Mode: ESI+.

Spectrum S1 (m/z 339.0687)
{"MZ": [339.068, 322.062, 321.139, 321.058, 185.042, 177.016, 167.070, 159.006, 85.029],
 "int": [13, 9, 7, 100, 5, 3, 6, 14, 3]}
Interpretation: Ion C13H16NaO9+, likely [M+Na]+ of C13H16O9; structure open. Elutes at 0.6 min.
Peaks:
- 159.006 C7H4NaO3+
- 167.070 C9H11O3+
- 185.042 C6H10NaO5+
- 321.058 C13H14NaO8+ (H2O lost)
- 339.068 C13H16NaO9+ precursor

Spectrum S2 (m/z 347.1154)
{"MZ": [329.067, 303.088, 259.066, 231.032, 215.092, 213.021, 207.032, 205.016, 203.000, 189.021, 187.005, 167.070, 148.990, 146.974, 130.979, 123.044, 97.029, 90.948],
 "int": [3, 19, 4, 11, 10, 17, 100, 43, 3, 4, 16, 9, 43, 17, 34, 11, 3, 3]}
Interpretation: No confident match or formula. Elutes at 0.6 min.

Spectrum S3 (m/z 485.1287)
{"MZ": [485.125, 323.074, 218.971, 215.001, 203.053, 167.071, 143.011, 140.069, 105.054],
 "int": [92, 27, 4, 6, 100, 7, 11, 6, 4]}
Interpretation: Ion C19H26NaO13+, likely [M+Na]+ of C19H26O13; structure open. Elutes at 0.6 min.
Peaks:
- 105.054 C4H9O3+
- 143.011 C7H4NaO2+
- 167.071 C9H11O3+
- 203.053 C6H12NaO6+
- 323.074 C13H16NaO8+
- 485.125 C19H26NaO13+ precursor
Ranked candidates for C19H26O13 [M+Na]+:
- O=C(OCC1OC(OC2(CO)OC(CO)C(O)C2O)C(O)C(O)C1O)c1ccccc1O, p=0.10
- O=C(OCC1OC(OC2(CO)OC(CO)C(O)C2O)C(O)C(O)C1O)c1ccc(O)cc1, p=0.06
- none of these, p=0.84

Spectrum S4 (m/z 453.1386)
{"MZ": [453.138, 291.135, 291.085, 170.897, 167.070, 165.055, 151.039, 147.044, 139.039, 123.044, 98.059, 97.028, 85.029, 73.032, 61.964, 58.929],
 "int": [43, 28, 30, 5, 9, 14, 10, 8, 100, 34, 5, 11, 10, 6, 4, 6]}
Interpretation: Ion C21H25O11+, likely [M+H]+ of C21H24O11; structure open. Class: Flavonoids. Elutes at 0.7 min.
Peaks:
- 85.029 C4H5O2+
- 97.028 C5H5O2+
- 123.044 C7H7O2+
- 139.039 C7H7O3+
- 147.044 C9H7O2+
- 151.039 C8H7O3+
- 165.055 C9H9O3+
- 167.070 C9H11O3+
- 291.085 C15H15O6+
- 453.138 C21H25O11+ precursor
Ranked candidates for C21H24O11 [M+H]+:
- Catechin 7-O-glucopyranoside, OCC1OC(Oc2cc(O)c3c(c2)OC(c2ccc(O)c(O)c2)C(O)C3)C(O)C(O)C1O, p=0.50
- Catechin-5-O-glucoside, OCC1OC(Oc2cc(O)cc3c2CC(O)C(c2ccc(O)c(O)c2)O3)C(O)C(O)C1O, p=0.17
- Catechin 4'-O-glucopyranoside, OCC1OC(Oc2ccc(C3Oc4cc(O)cc(O)c4CC3O)cc2O)C(O)C(O)C1O, p=0.07
- Catechin 3'-glucoside, OCC1OC(Oc2cc(C3Oc4cc(O)cc(O)c4CC3O)ccc2O)C(O)C(O)C1O, p=0.05
- none of these, p=0.21

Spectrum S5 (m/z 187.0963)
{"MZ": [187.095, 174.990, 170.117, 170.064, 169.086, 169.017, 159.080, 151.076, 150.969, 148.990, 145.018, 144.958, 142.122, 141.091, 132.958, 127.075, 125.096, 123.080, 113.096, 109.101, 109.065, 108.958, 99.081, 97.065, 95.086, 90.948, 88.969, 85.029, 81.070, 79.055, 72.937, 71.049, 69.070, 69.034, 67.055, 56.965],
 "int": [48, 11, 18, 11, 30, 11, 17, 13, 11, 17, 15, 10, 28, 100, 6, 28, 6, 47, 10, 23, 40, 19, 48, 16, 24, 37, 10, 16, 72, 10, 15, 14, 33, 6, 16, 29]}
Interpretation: Ion C9H15O4+, likely [M+H]+ of C9H14O4; structure open. Elutes at 0.7 min.
Peaks:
- 67.055 C5H7+
- 69.034 C4H5O+
- 69.070 C5H9+
- 71.049 C4H7O+
- 79.055 C6H7+
- 81.070 C6H9+
- 85.029 C4H5O2+
- 95.086 C7H11+ (C2H4O4 lost)
- 97.065 C6H9O+ (C3H6O3 lost)
- 99.081 C6H11O+ (C3H4O3 lost)
- 109.065 C7H9O+ (C2H6O3 lost)
- 109.101 C8H13+ (CH2O4 lost)
- 113.096 C7H13O+ (C2H2O3 lost)
- 127.075 C7H11O2+ (C2H4O2 lost)
- 141.091 C8H13O2+ (CH2O2 lost)
- 151.076 C9H11O2+ (2 H2O lost)
- 169.086 C9H13O3+ (H2O lost)
- 187.095 C9H15O4+ precursor

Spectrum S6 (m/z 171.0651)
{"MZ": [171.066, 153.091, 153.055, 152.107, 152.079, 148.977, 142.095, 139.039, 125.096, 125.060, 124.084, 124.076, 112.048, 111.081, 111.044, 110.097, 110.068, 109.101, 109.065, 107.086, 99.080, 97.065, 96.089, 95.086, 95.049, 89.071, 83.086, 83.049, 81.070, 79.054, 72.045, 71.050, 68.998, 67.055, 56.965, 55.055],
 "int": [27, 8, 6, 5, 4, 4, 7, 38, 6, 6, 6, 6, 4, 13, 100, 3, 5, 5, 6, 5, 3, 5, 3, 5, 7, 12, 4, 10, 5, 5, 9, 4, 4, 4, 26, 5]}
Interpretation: Ion C8H11O4+, likely [M+H]+ of C8H10O4; structure open. Elutes at 0.7 min.
Peaks:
- 55.055 C4H7+
- 67.055 C5H7+
- 79.054 C6H7+ (C2H4O4 lost)
- 81.070 C6H9+ (C2H2O4 lost)
- 83.049 C5H7O+ (C3H4O3 lost)
- 83.086 C6H11+ (C2O4 lost)
- 95.049 C6H7O+ (C2H4O3 lost)
- 97.065 C6H9O+ (C2H2O3 lost)
- 109.065 C7H9O+ (CH2O3 lost)
- 111.044 C6H7O2+ (C2H4O2 lost)
- 125.060 C7H9O2+ (CH2O2 lost)
- 139.039 C7H7O3+ (CH4O lost)
- 153.055 C8H9O3+ (H2O lost)
- 171.066 C8H11O4+ precursor

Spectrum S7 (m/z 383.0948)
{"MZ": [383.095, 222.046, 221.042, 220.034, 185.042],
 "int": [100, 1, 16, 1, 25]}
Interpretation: Ion C15H20NaO10+, likely [M+Na]+ of C15H20O10; structure open. Elutes at 0.8 min.
Peaks:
- 185.042 C6H10NaO5+
- 221.042 C9H10NaO5+
- 383.095 C15H20NaO10+ precursor
Ranked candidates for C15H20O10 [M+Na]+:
- Glucosyringic acid, COc1cc(C(=O)O)cc(OC)c1OC1OC(CO)C(O)C(O)C1O, p=0.14
- Benzoic acid + 1O, 2MeO, O-Hex, COc1cc(C(=O)OC2OC(CO)C(O)C(O)C2O)cc(OC)c1O, p=0.08
- COc1cc(C(=O)OC2OC(CO)C(O)C(O)C2O)cc(O)c1OC, p=0.03
- none of these, p=0.75

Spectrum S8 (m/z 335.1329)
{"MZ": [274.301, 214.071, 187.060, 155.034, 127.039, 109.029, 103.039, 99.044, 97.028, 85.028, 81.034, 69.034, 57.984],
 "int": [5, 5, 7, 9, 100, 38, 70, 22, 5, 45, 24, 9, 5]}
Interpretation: Ion formula C14H23O9+; adduct and structure open. Elutes at 1.0 min.
Peaks:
- 69.034 C4H5O+
- 81.034 C5H5O+
- 85.028 C4H5O2+
- 97.028 C5H5O2+
- 99.044 C5H7O2+
- 103.039 C4H7O3+
- 109.029 C6H5O2+
- 127.039 C6H7O3+
- 155.034 C7H7O4+
- 187.060 C8H11O5+

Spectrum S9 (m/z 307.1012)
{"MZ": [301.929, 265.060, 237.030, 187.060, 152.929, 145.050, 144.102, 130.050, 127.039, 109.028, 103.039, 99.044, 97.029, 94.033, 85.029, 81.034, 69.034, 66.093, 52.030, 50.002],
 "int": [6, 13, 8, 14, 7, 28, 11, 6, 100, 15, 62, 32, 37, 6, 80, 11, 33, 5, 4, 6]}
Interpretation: Ion formula C12H19O9+; adduct and structure open. Elutes at 1.0 min.
Peaks:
- 69.034 C4H5O+
- 81.034 C5H5O+
- 85.029 C4H5O2+
- 97.029 C5H5O2+
- 99.044 C5H7O2+
- 103.039 C4H7O3+
- 109.028 C6H5O2+
- 127.039 C6H7O3+
- 145.050 C6H9O4+
- 187.060 C8H11O5+
Ranked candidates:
- CC(O)(CC(=O)O)CC(=O)OCC1OC(O)C(O)C(O)C1O as [M+H-H2O]+, p=0.30
- OCC1=CC(O)C(O)C(OC2C(CO)OC(O)C(O)C2O)O1 as [M+H-H2O]+, p=0.04
- CC(=O)OCC1OC(OC2COC(=O)C2)C(O)C(O)C1O as [M+H]+ (in silico), p=0.04
- none of these, p=0.62

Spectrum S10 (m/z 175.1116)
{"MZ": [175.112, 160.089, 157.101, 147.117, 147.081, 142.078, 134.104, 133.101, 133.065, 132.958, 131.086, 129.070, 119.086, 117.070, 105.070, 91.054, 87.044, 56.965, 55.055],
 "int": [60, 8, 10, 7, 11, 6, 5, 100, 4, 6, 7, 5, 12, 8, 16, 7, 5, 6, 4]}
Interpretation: Ion formula C12H15O+; adduct and structure open. Elutes at 1.0 min.
Peaks:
- 55.055 C4H7+
- 91.054 C7H7+ (C5H8O lost)
- 105.070 C8H9+ (C4H6O lost)
- 117.070 C9H9+ (C3H6O lost)
- 119.086 C9H11+ (C3H4O lost)
- 129.070 C10H9+ (C2H6O lost)
- 131.086 C10H11+ (C2H4O lost)
- 133.101 C10H13+ (C2H2O lost)
- 147.081 C10H11O+ (C2H4 lost)
- 147.117 C11H15+ (CO lost)
- 157.101 C12H13+ (H2O lost)
- 175.112 C12H15O+ precursor

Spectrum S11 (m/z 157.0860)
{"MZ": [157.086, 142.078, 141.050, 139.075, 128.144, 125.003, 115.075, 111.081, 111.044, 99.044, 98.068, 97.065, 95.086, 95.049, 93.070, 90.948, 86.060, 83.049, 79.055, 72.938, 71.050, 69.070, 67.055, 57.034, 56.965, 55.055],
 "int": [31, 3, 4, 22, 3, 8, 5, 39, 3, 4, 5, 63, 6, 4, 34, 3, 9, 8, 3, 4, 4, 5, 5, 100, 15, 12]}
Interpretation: Ion formula C8H13O3+; adduct and structure open. Elutes at 1.1 min.
Peaks:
- 55.055 C4H7+
- 57.034 C3H5O+
- 67.055 C5H7+ (C3H6O3 lost)
- 69.070 C5H9+ (C3H4O3 lost)
- 83.049 C5H7O+ (C3H6O2 lost)
- 93.070 C7H9+ (CH2O2 + H2O lost)
- 95.086 C7H11+ (CH2O3 lost)
- 97.065 C6H9O+ (C2H4O2 lost)
- 111.081 C7H11O+ (CH2O2 lost)
- 115.075 C6H11O2+ (C2H2O lost)
- 139.075 C8H11O2+ (H2O lost)
- 157.086 C8H13O3+ precursor

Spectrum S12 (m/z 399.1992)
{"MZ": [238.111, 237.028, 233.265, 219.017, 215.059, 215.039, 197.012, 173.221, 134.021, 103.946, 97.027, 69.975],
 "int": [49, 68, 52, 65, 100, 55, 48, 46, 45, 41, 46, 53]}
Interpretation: Unassigned. Elutes at 1.1 min.

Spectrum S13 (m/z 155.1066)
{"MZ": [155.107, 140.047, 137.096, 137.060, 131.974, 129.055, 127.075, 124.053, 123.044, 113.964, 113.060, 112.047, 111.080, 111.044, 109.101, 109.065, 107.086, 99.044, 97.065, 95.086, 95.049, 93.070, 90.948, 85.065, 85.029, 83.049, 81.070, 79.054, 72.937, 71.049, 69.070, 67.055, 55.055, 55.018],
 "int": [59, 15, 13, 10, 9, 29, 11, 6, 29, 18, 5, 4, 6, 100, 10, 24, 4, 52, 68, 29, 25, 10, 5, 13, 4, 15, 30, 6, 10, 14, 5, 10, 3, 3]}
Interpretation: Ion C9H15O2+, likely [M+H]+ of C9H14O2; structure open. Elutes at 1.2 min.
Peaks:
- 67.055 C5H7+ (C4H8O2 lost)
- 69.070 C5H9+ (C4H6O2 lost)
- 71.049 C4H7O+ (C5H8O lost)
- 79.054 C6H7+ (C3H8O2 lost)
- 81.070 C6H9+ (C3H6O2 lost)
- 83.049 C5H7O+ (C4H8O lost)
- 85.029 C4H5O2+ (C5H10 lost)
- 85.065 C5H9O+ (C4H6O lost)
- 93.070 C7H9+ (C2H6O2 lost)
- 95.049 C6H7O+ (C3H8O lost)
- 95.086 C7H11+ (C2H4O2 lost)
- 97.065 C6H9O+ (C3H6O lost)
- 99.044 C5H7O2+ (C4H8 lost)
- 109.065 C7H9O+ (C2H6O lost)
- 109.101 C8H13+ (CH2O2 lost)
- 111.044 C6H7O2+ (C3H8 lost)
- 111.080 C7H11O+ (C2H4O lost)
- 113.060 C6H9O2+ (C3H6 lost)
- 127.075 C7H11O2+ (C2H4 lost)
- 137.096 C9H13O+ (H2O lost)
- 155.107 C9H15O2+ precursor

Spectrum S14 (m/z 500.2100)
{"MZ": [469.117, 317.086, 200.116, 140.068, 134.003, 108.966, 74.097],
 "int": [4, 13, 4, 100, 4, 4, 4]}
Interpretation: Unassigned. Elutes at 1.3 min.

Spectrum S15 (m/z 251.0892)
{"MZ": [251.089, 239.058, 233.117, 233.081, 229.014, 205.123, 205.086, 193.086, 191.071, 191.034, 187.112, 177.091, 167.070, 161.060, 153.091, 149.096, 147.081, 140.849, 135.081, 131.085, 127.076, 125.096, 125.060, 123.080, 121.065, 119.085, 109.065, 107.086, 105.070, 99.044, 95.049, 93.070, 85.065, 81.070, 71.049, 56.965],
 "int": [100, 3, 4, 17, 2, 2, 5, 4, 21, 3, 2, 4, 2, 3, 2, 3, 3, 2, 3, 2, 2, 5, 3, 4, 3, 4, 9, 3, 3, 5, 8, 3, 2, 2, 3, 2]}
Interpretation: Ion formula C11H16NaO5+; adduct and structure open. Another ion of the same compound would help confirm this. Elutes at 1.6 min.
Peaks:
- 71.049 C4H7O+
- 81.070 C6H9+
- 85.065 C5H9O+
- 93.070 C7H9+
- 95.049 C6H7O+
- 99.044 C5H7O2+
- 105.070 C8H9+
- 107.086 C8H11+
- 109.065 C7H9O+
- 119.085 C9H11+
- 121.065 C8H9O+
- 125.060 C7H9O2+
- 127.076 C7H11O2+
- 131.085 C10H11+
- 147.081 C10H11O+
- 149.096 C10H13O+
- 153.091 C9H13O2+ (C2H3NaO3 lost)
- 161.060 C10H9O2+ (CH7NaO3 lost)
- 167.070 C9H11O3+ (C2H5NaO2 lost)
- 177.091 C11H13O2+ (H3NaO3 lost)
- 191.071 C11H11O3+ (H5NaO2 lost)
- 193.086 C11H13O3+ (H3NaO2 lost)
- 251.089 C11H16NaO5+ precursor

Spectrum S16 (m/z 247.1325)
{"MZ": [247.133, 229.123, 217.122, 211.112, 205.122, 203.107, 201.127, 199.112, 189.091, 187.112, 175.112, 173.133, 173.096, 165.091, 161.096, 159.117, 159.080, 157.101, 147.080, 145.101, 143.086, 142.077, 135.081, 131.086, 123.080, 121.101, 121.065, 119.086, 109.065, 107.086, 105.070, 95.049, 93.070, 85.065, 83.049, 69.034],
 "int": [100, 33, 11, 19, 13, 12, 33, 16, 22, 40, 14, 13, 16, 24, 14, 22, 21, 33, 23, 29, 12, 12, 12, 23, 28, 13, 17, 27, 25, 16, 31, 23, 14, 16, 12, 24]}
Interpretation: Level 3: related to the [M+H-2H2O]+ ion of Dihydroartemisinin, CC1CCC2C(C)C(O)OC3OC4(C)CCC1C32OO4, with -H2 (-2.0157 Da). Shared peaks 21, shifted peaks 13. Ion formula C15H19O3+. The scaffold is a hypothesis. Elutes at 1.6 min.
Peaks:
- 69.034 C4H5O+
- 83.049 C5H7O+
- 93.070 C7H9+
- 95.049 C6H7O+
- 105.070 C8H9+
- 107.086 C8H11+
- 109.065 C7H9O+
- 119.086 C9H11+
- 121.065 C8H9O+
- 131.086 C10H11+
- 143.086 C11H11+
- 145.101 C11H13+
- 147.080 C10H11O+
- 157.101 C12H13+ (C3H6O3 lost)
- 159.080 C11H11O+ (C4H8O2 lost)
- 159.117 C12H15+ (C3H4O3 lost)
- 161.096 C11H13O+ (C4H6O2 lost)
- 173.096 C12H13O+ (C3H6O2 lost)
- 173.133 C13H17+ (C2H2O3 lost)
- 175.112 C12H15O+ (C3H4O2 lost)
- 187.112 C13H15O+ (C2H4O2 lost)
- 189.091 C12H13O2+ (C3H6O lost)
- 201.127 C14H17O+ (CH2O2 lost)
- 211.112 C15H15O+ (2 H2O lost)
- 229.123 C15H17O2+ (H2O lost)
- 247.133 C15H19O3+ precursor

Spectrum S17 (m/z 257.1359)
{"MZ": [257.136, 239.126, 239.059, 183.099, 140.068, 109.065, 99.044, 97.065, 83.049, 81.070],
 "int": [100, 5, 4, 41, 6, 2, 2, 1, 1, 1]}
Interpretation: Ion C11H22NaO5+, likely [M+Na]+ of C11H22O5; structure open. Elutes at 1.7 min.
Peaks:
- 109.065 C7H9O+
- 183.099 C8H16NaO3+ (C3H6O2 lost)
- 239.126 C11H20NaO4+ (H2O lost)
- 257.136 C11H22NaO5+ precursor

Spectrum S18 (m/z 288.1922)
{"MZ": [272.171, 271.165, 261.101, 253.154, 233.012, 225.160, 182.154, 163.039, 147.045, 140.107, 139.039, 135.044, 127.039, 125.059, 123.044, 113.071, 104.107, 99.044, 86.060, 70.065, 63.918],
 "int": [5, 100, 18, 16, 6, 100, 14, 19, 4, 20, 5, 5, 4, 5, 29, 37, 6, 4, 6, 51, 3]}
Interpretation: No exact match. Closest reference: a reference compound, CC(CO)NC(CCCNC(N)=O)C(=O)O ([M+H]+ 234.1448), shifted by +54.0470 (+C4H6). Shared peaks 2, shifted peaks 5. Ion C13H26N3O4+, neutral C13H25N3O4. Treat the relationship as a lead only. Elutes at 1.8 min.
Peaks:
- 70.065 C4H8N+
- 86.060 C4H8NO+
- 113.071 C5H9N2O+
- 140.107 C8H14NO+
- 182.154 C11H20NO+
- 225.160 C12H21N2O2+ (CH5NO2 lost)
- 253.154 C13H21N2O3+ (H2O + NH3 lost)
- 271.165 C13H23N2O4+ (NH3 lost)

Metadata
Mass spectrometer: Q Exactive
Method: C18 RP-UHPLC Q Exactive positive
Run type: blank
Study: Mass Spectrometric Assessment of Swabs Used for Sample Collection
